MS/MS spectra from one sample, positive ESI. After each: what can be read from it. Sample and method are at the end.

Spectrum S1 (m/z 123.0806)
79.018 [100] C5H3O+
123.081 [51] C8H11O+ precursor
88.023 [44]
70.013 [28]
56.965 [26]
81.070 [7] C6H9+
83.060 [5]
84.045 [5]
100.024 [3]
Call: Ion C8H11O+, likely [M+H]+ of C8H10O; structure open. Confidence 0.99. Retention time: 257 s.

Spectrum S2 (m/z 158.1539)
158.154 [100] C9H20NO+ precursor
102.091 [36] C5H12NO+
57.070 [8] C4H9+
106.992 [3]
125.003 [3]
90.977 [2]
103.095 [2]
97.008 [1]
116.107 [1]
Call: Composition C9H20NO+; not identified further. Confidence 1.00. Retention time: 246 s.

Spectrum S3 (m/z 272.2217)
237.185 [100] C15H25O2+
90.977 [57]
255.196 [36] C15H27O3+
219.174 [35] C15H23O+
95.086 [33] C7H11+
125.096 [30] C8H13O+
121.101 [23] C9H13+
109.101 [22] C8H13+
191.180 [22] C14H23+
238.188 [19]
Call: Ion C15H30NO3+, likely [M+NH4]+ of C15H26O3; structure open. Confidence 0.93. Retention time: 281 s.

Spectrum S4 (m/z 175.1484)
175.148 [100] C13H19+ precursor
133.101 [40] C10H13+
107.086 [34] C8H11+
125.003 [33]
119.086 [27] C9H11+
106.992 [25]
121.101 [21] C9H13+
95.086 [20] C7H11+
135.081 [19]
147.117 [18] C11H15+
Call: Composition C13H19+; not identified further. Possibly formed in the source. Confidence 1.00. Retention time: 240 s.

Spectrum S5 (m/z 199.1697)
81.070 [100] C6H9+
199.170 [71] C12H23O2+ precursor
123.117 [71] C9H15+
95.086 [66] C7H11+
109.101 [57] C8H13+
107.086 [53] C8H11+
163.148 [49] C12H19+
121.101 [49] C9H13+
125.003 [47]
158.003 [47]
Call: Composition C12H23O2+; not identified further. Confidence 1.00. Retention time: 256 s.

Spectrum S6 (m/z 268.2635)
268.263 [100] C17H34NO+ precursor
69.070 [79] C5H9+
83.086 [70] C6H11+
226.253 [56] C15H32N+
95.086 [49] C7H11+
97.101 [45] C7H13+
109.101 [41] C8H13+
81.070 [39] C6H9+
57.070 [38] C4H9+
73.040 [34]
Call: Composition C17H34NO+; not identified further. Confidence 0.99. Retention time: 277 s.

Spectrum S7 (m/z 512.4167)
89.060 [100] C4H9O2+
133.086 [67] C6H13O3+
327.201 [33] C14H31O8+
177.112 [17] C8H17O4+
57.070 [17] C4H9+
71.086 [14] C5H11+
85.101 [9] C6H13+
90.977 [8]
226.951 [5]
87.044 [5] C4H7O2+
Call: Ion C26H58NO8+, likely [M+NH4]+ of C26H54O8; structure open. Confidence 0.92. Retention time: 366 s.
Ranked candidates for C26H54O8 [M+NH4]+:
- Dodecylheptaglycol, CCCCCCCCCCCCOCCOCCOCCOCCOCCOCCOCCO 0.30
- CCCCCCCCCCC(C)OCCOCCOCCOCCOCCOCCOCCO (in silico) 0.05
- something else 0.65

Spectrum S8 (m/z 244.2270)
227.200 [100] C14H27O2+
191.180 [81] C14H23+
123.117 [55] C9H15+
151.148 [50] C11H19+
95.086 [47] C7H11+
109.101 [41] C8H13+
121.101 [35] C9H13+
69.070 [28] C5H9+
135.117 [27]
83.086 [26] C6H11+
Call: Composition C14H30NO2+; not identified further. Confidence 1.00. Retention time: 300 s.

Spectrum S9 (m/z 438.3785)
89.060 [100]
239.149 [80] C10H23O6+
133.086 [66]
240.152 [11]
177.112 [10]
151.097 [6] C6H15O4+
134.089 [5]
195.123 [5] C8H19O5+
90.063 [4]
125.096 [4] C8H13O+
Call: Ion C23H52NO6+, likely [M+NH4]+ of C23H48O6; structure open. Class: Organooxygen compounds. Confidence 0.90. Retention time: 376 s.
Ranked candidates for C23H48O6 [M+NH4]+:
- 2-[2-[2-[2-(2-tridecoxyethoxy)ethoxy]ethoxy]ethoxy]ethanol, CCCCCCCCCCCCCOCCOCCOCCOCCOCCO 0.13
- CCCCCCCCCCCC(C)OCCOCCOCCOCCOCCO (in silico) 0.08
- CCCCCCCC(CCCCC)OCCOCCOCCOCCOCCO 0.03
- something else 0.76

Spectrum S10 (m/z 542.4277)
89.060 [100] C4H9O2+
133.086 [57] C6H13O3+
327.202 [15] C14H31O8+
101.060 [14] C5H9O2+
177.112 [14] C8H17O4+
87.044 [4] C4H7O2+
59.050 [3]
90.063 [3]
Call: Ion C27H60NO9+, likely [M+NH4]+ of C27H56O9; structure open. Class: Organooxygen compounds. Confidence 0.95. Retention time: 279 s.
Ranked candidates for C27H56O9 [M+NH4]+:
- CCCCCCCCCCCOCCOCCOCCOCCOCCOCCOCCOCCO 0.18
- CCCCCCCCCC(C)OCCOCCOCCOCCOCCOCCOCCOCCO (in silico) 0.10
- CCCCCCCCC(CC)OCCOCCOCCOCCOCCOCCOCCOCCO (in silico) 0.04
- something else 0.68

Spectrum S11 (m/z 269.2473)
109.101 [100] C8H13+
69.070 [92] C5H9+
123.117 [59] C9H15+
95.086 [50] C7H11+
81.070 [38] C6H9+
121.101 [34] C9H13+
111.117 [33] C8H15+
97.101 [33] C7H13+
83.086 [30] C6H11+
269.248 [30] C17H33O2+ precursor
Call: Ion C17H33O2+, likely [M+H]+ of C17H32O2; structure open. Confidence 0.84. Retention time: 352 s.
Ranked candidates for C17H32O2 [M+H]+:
- CC(O)CC1C(C)(O)CCC2C(C)(C)CCCC21C 0.16
- something else 0.84

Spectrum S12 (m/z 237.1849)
123.081 [100] C8H11O+
237.185 [80] C15H25O2+ precursor
151.112 [64] C10H15O+
121.101 [58] C9H13+
109.101 [57] C8H13+
219.174 [49] C15H23O+
107.086 [44] C8H11+
137.096 [38] C9H13O+
95.085 [37] C7H11+
113.060 [33] C6H9O2+
Call: Composition C15H25O2+; not identified further. Confidence 1.00. Retention time: 270 s.

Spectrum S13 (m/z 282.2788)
282.279 [100] C18H36NO+ precursor
69.070 [50] C5H9+
109.101 [49] C8H13+
83.086 [47] C6H11+
95.086 [44] C7H11+
97.101 [39] C7H13+
81.070 [34] C6H9+
240.268 [32] C16H34N+
121.101 [32] C9H13+
57.070 [27] C4H9+
Call: Composition C18H36NO+; not identified further. Confidence 1.00. Retention time: 302 s.

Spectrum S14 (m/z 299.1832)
299.183 [100] C14H28NaO5+ precursor
123.080 [12] C8H11O+
109.101 [10] C8H13+
247.169 [9]
137.096 [8] C9H13O+
265.180 [8]
283.190 [7]
237.186 [6]
95.086 [6] C7H11+
83.086 [6] C6H11+
Call: Ion C14H28NaO5+, likely [M+Na]+ of C14H28O5; structure open. Class: Fatty Acyls. Another ion of the same compound would help confirm this. Confidence 0.91. Retention time: 256 s.

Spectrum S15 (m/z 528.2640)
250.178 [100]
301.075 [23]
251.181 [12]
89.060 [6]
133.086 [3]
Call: No annotation. Retention time: 251 s.

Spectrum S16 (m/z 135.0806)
107.086 [100] C8H11+
91.054 [14] C7H7+
135.081 [12] C9H11O+ precursor
105.070 [11] C8H9+
108.089 [9]
109.065 [5] C7H9O+
81.070 [4] C6H9+
79.054 [4]
Call: Composition C9H11O+; not identified further. Class: Benzene and substituted derivatives. Confidence 1.00. Retention time: 238 s.

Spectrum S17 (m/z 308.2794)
151.097 [100] C6H15O4+
89.060 [100]
57.070 [81] C4H9+
85.101 [80] C6H13+
71.086 [60] C5H11+
83.086 [47] C6H11+
291.253 [39] C16H35O4+
133.086 [35]
268.299 [24]
69.070 [24] C5H9+
Call: Ion C16H38NO4+, likely [M+NH4]+ of C16H34O4; structure open. Class: Organooxygen compounds. Confidence 0.94. Retention time: 314 s.
Ranked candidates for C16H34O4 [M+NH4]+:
- 2-[2-(2-decoxyethoxy)ethoxy]ethanol, CCCCCCCCCCOCCOCCOCCO 0.49
- 2-[2-[2-(8-methylnonoxy)ethoxy]ethoxy]ethanol, CC(C)CCCCCCCOCCOCCOCCO 0.14
- 2-[2-[2-(3-methylnonoxy)ethoxy]ethoxy]ethanol, CCCCCCC(C)CCOCCOCCOCCO 0.06
- 2-[2-[2-(7-methylnonoxy)ethoxy]ethoxy]ethanol, CCC(C)CCCCCCOCCOCCOCCO 0.04
- something else 0.27

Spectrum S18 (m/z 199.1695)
95.086 [100] C7H11+
109.101 [97] C8H13+
123.117 [94] C9H15+
81.070 [89] C6H9+
158.003 [79]
199.170 [75] C12H23O2+ precursor
131.974 [72]
128.951 [71]
85.065 [69] C5H9O+
125.003 [61]
Call: Composition C12H23O2+; not identified further. Confidence 1.00. Retention time: 267 s.

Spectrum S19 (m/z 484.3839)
89.060 [100] C4H9O2+
133.086 [53] C6H13O3+
283.175 [51] C12H27O7+
97.101 [22] C7H13+
177.113 [17] C8H17O4+
111.117 [16] C8H15+
91.889 [16]
69.070 [15] C5H9+
239.149 [10] C10H23O6+
284.179 [10]
Call: Ion C24H54NO8+, likely [M+NH4]+ of C24H50O8; structure open. Confidence 0.93. Retention time: 276 s.
Ranked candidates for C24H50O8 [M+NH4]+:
- OCCCCCCCCCCCCOCCOCCOCCOCCOCCOCCO 0.26
- CCCCCCCCCCC(O)COCCOCCOCCOCCOCCOCCO 0.06
- something else 0.68

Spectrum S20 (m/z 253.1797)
57.070 [100] C4H9+
151.112 [36] C10H15O+
123.117 [23] C9H15+
95.085 [19] C7H11+
109.101 [18] C8H13+
153.091 [17] C9H13O2+
69.070 [15] C5H9+
253.179 [14] C15H25O3+ precursor
237.185 [14]
121.101 [14] C9H13+
Call: Composition C15H25O3+; not identified further. Confidence 1.00. Retention time: 312 s.

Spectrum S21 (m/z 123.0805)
79.018 [100] C5H3O+
123.081 [51] C8H11O+ precursor
88.023 [37]
70.013 [27]
56.965 [20]
81.070 [7] C6H9+
100.024 [5]
81.015 [4]
84.044 [3]
Call: Ion C8H11O+, likely [M+H]+ of C8H10O; structure open. Confidence 0.99. Retention time: 234 s.

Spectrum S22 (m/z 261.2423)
57.070 [100] C4H9+
90.977 [96]
71.086 [93] C5H11+
85.101 [80] C6H13+
59.050 [73] C3H7O+
103.076 [27] C5H11O2+
107.070 [24] C4H11O3+
89.060 [24]
91.888 [23]
83.086 [18] C6H11+
Call: Ion C15H33O3+, likely [M+H]+ of C15H32O3; structure open. Confidence 0.91. Retention time: 340 s.

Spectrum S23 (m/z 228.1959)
95.086 [100] C7H11+
175.148 [73] C13H19+
109.101 [65] C8H13+
83.086 [46] C6H11+
81.070 [41] C6H9+
97.101 [29] C7H13+
67.055 [28] C5H7+
193.159 [27] C13H21O+
133.101 [24] C10H13+
69.070 [22] C5H9+
Call: Composition C13H26NO2+; not identified further. Class: Fatty Acyls. Confidence 1.00. Retention time: 237 s.

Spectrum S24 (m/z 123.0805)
79.018 [100] C5H3O+
88.023 [42]
123.081 [35] C8H11O+ precursor
70.013 [33]
56.965 [23]
81.070 [12] C6H9+
100.024 [3]
Call: Ion C8H11O+, likely [M+H]+ of C8H10O; structure open. Confidence 0.99. Retention time: 246 s.

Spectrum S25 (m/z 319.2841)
89.060 [100]
151.097 [61] C6H15O4+
119.086 [15]
133.086 [13]
57.070 [7] C4H9+
71.086 [6] C5H11+
152.100 [5]
107.070 [5] C4H11O3+
90.063 [4]
59.050 [4]
Call: Tentative: Triethylene Glycol Monododecyl Ether (C18H38O4, [M+H]+), CCCCCCCCCCCCOCCOCCOCCO, or a close isomer. Chain isomers are possible. Retention time: 359 s.

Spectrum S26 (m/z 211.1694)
95.086 [100] C7H11+
175.148 [72] C13H19+
109.101 [68] C8H13+
81.070 [54] C6H9+
193.159 [49] C13H21O+
69.070 [47] C5H9+
93.070 [45] C7H9+
119.086 [43]
135.117 [40] C10H15+
83.086 [40] C6H11+
Call: Composition C13H23O2+; not identified further. Confidence 1.00. Retention time: 239 s.

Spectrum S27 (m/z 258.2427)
258.243 [100] C15H32NO2+ precursor
230.248 [86] C14H32NO+
240.232 [33] C15H30NO+
57.070 [19] C4H9+
231.251 [15]
72.045 [14] C3H6NO+
62.060 [14] C2H8NO+
241.216 [10] C15H29O2+
71.086 [10] C5H11+
212.237 [8] C14H30N+
Call: Ion C15H32NO2+, likely [M+H]+ of C15H31NO2; structure open. Class: Carboxylic acids and derivatives. Confidence 0.91. Retention time: 324 s.
Ranked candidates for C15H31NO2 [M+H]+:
- CCCCCCCCCCCCN(C=O)CCO (in silico) 0.20
- something else 0.80

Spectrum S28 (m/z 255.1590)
195.138 [100] C12H19O2+
137.096 [43] C9H13O+
109.101 [31] C8H13+
95.085 [30] C7H11+
121.101 [27] C9H13+
123.081 [25] C8H11O+
97.065 [24] C6H9O+
149.133 [21] C11H17+
99.044 [21] C5H7O2+
191.143 [19] C13H19O+
Call: Composition C14H23O4+; not identified further. Confidence 1.00. Retention time: 249 s.

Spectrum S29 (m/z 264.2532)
85.101 [100] C6H13+
71.086 [89] C5H11+
107.070 [74] C4H11O3+
57.070 [67] C4H9+
89.060 [44]
128.954 [23]
247.227 [22] C14H31O3+
83.086 [7] C6H11+
86.105 [7]
72.089 [6]
Call: Ion C14H34NO3+, likely [M+NH4]+ of C14H30O3; structure open. Confidence 0.96. Retention time: 311 s.
Ranked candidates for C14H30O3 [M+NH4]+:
- 2-(2-decoxyethoxy)ethanol, CCCCCCCCCCOCCOCCO 0.24
- 2-[2-(8-methylnonoxy)ethoxy]ethanol, CC(C)CCCCCCCOCCOCCO 0.08
- 2-[2-(7-methylnonoxy)ethoxy]ethanol, CCC(C)CCCCCCOCCOCCO 0.04
- something else 0.64

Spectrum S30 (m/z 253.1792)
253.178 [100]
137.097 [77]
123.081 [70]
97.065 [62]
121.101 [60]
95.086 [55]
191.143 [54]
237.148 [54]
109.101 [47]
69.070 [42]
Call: No confident match or formula. Retention time: 238 s.

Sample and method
Sample: blank injection
Accession: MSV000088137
